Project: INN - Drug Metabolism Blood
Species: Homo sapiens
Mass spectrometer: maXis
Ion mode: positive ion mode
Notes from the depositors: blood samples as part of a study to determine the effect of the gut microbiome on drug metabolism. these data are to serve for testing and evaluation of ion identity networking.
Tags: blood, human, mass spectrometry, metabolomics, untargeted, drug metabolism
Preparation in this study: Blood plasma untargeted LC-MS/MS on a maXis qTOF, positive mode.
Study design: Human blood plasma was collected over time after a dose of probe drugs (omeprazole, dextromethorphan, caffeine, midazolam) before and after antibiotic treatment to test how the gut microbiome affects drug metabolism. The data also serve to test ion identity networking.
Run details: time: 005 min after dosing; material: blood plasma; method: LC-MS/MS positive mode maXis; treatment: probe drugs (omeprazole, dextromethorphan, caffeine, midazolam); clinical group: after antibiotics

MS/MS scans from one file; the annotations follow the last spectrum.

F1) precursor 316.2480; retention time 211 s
80.948(1.5); 85.029(13.3) C4H5O2+; 144.101(4.0) C7H14NO2+ loss of C10H20O2; 155.142(1.9) C10H19O+ loss of C7H15NO3; 219.129(1.6);
219.193(1.9) C12H27O3+ loss of C5H7NO; 257.177(9.8) C14H25O4+ loss of C3H9N; 291.893(1.8); 297.125(1.6); 316.248(100.0) precursor
F2) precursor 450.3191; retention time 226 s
215.178(4.2) C16H23+; 243.176(5.7) C17H23O+; 278.174(5.6) C16H24NO3+ loss of C10H20O2; 279.203(4.2); 321.249(5.4);
339.266(17.7) C24H35O+ loss of C2H9NO4; 414.299(100.0) C26H40NO3+ loss of 2 H2O; 415.305(32.1); 432.307(11.4) C26H42NO4+ loss of H2O
F3) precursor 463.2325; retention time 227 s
141.017(23.7) C6H5O4+; 191.106(63.1) C12H15O2+; 205.118(46.5); 206.122(9.7); 217.126(12.3);
285.190(17.4); 287.200(100.0) C19H27O2+ loss of C6H8O6; 288.202(17.0); 367.140(10.3) C18H23O8+ loss of C7H12; 463.233(28.3) precursor
F4) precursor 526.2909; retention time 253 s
141.069(9.1); 311.238(8.3) C22H31O+; 354.273(10.8); 385.273(100.0) C25H37O3+ loss of C2H8NO4P; 386.272(13.1) C24H36NO3+ loss of C3H9O4P;
387.286(10.6); 481.231(17.2) C25H38O7P+ loss of C2H7N; 509.282(16.0); 524.266(22.8); 526.297(44.2) precursor
F5) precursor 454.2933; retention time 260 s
216.059(4.7); 282.280(12.0) C18H36NO+ loss of C3H9O6P; 283.280(7.6); 313.273(100.0) C19H37O3+ loss of C2H8NO4P; 314.276(22.3);
393.231(6.2); 436.283(21.6) C21H43NO6P+ loss of H2O; 454.293(25.6) precursor
F6) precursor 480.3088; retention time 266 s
308.295(11.5) C20H38NO+ loss of C3H9O6P; 339.289(100.0) C21H39O3+ loss of C2H8NO4P; 340.290(26.9); 419.258(9.9) C21H40O6P+ loss of C2H7NO; 455.157(4.1);
462.302(24.3) C23H45NO6P+ loss of H2O; 480.311(39.0) precursor
F7) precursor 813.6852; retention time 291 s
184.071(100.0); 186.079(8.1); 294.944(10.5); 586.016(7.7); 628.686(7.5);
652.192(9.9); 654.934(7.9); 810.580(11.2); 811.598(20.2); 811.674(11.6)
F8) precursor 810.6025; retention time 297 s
184.073(100.0) C5H15NO4P+; 252.231(11.3) C16H30NO+; 312.148(10.4); 326.931(11.0); 437.261(11.0);
627.548(10.4); 698.216(11.6); 749.544(15.6) C44H78O7P+ loss of C2H7NO; 752.200(10.7); 810.603(17.7) precursor
F9) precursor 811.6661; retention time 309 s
184.073(100.0) C5H15NO4P+; 713.568(4.2) C44H78N2O3P+ loss of C3H14O3; 750.579(5.3); 809.588(4.5); 811.674(12.3) precursor
F10) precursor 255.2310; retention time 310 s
83.087(21.2) C6H11+ loss of C10H20O2; 85.101(36.2) C6H13+ loss of C10H18O2; 95.087(20.8) C7H11+ loss of C9H20O2; 97.069(26.9); 109.098(23.8);
139.113(38.8) C9H15O+ loss of C7H16O; 153.130(29.6); 181.130(20.4); 219.214(42.7); 237.220(100.0) C16H29O+ loss of H2O
F11) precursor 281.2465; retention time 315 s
83.088(69.9); 95.084(66.5) C7H11+ loss of C11H22O2; 97.101(49.3) C7H13+ loss of C11H20O2; 109.101(45.9) C8H13+ loss of C10H20O2; 123.113(37.3);
133.102(39.4) C10H13+ loss of C8H20O2; 163.146(38.4) C12H19+ loss of C6H14O2; 189.161(38.0); 245.226(100.0) C18H29+ loss of 2 H2O; 263.235(88.4) C18H31O+ loss of H2O
F12) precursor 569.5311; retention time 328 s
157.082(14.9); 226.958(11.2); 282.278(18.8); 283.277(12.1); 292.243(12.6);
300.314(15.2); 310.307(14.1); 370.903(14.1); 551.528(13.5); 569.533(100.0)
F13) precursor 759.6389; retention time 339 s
139.080(5.4); 184.073(100.0) C5H15NO4P+; 185.075(13.9); 186.071(5.0); 212.842(5.1);
571.397(4.5); 637.474(4.6); 759.640(24.2) precursor
F14) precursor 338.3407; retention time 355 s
97.102(5.1) C7H13+; 111.115(4.2) C8H15+; 114.091(4.0) C6H12NO+; 128.106(4.4) C7H14NO+; 135.116(4.3) C10H15+;
149.134(5.4) C11H17+ loss of C11H27NO; 303.303(10.4) C22H39+ loss of H2O + NH3; 321.315(20.7) C22H41O+ loss of NH3; 322.320(5.2); 338.342(100.0) precursor

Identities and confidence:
F1 (316.2480): acylcarnitine; CAR 10:0; C17H33NO4; [M+H]+.
F2 (450.3191): Glycoursodeoxycholic acid, CC(CCC(=O)NCC(=O)O)C1CCC2C3C(O)CC4CC(O)CCC4(C)C3CCC12C or a close isomer (C26H43NO5, [M+H]+).
F3 (463.2325): The ion is C25H35O8+.
F4 (526.2909): Fragments are those of a lysophosphatidylethanolamine. Mass fits LPE 22:6, C27H44NO7P, as [M+H]+.
F5 (454.2933): lysophosphatidylethanolamine; LPE 16:0; C21H44NO7P; [M+H]+.
F6 (480.3088): LPE 18:1, C23H46NO7P, [M+H]+; lysophosphatidylethanolamine by its class-specific fragments.
F7 (813.6852): Lipid: SM 42:2;O2 (C47H93N2O6P, [M+H]+). Only the total of carbons and double bonds is known.
F8 (810.6025): phosphatidylcholine; PC 38:4; C46H84NO8P; [M+H]+. Only the total of carbons and double bonds is known.
F9 (811.6661): Level 3: SM 42:3;O2 | C47H91N2O6P | [M+H]+.
F10 (255.2310): Likely formula C16H30O2 ([M+H]+, ion C16H31O2+).
F11 (281.2465): The ion is C18H33O2+.
F12 (569.5311): No confident match or formula.
F13 (759.6389): Fragments are those of a sphingomyelin. Mass fits SM 38:1;O2, C43H87N2O6P, as [M+H]+.
F14 (338.3407): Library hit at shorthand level: FA 22:1 amide | C22H43NO | [M+H]+.
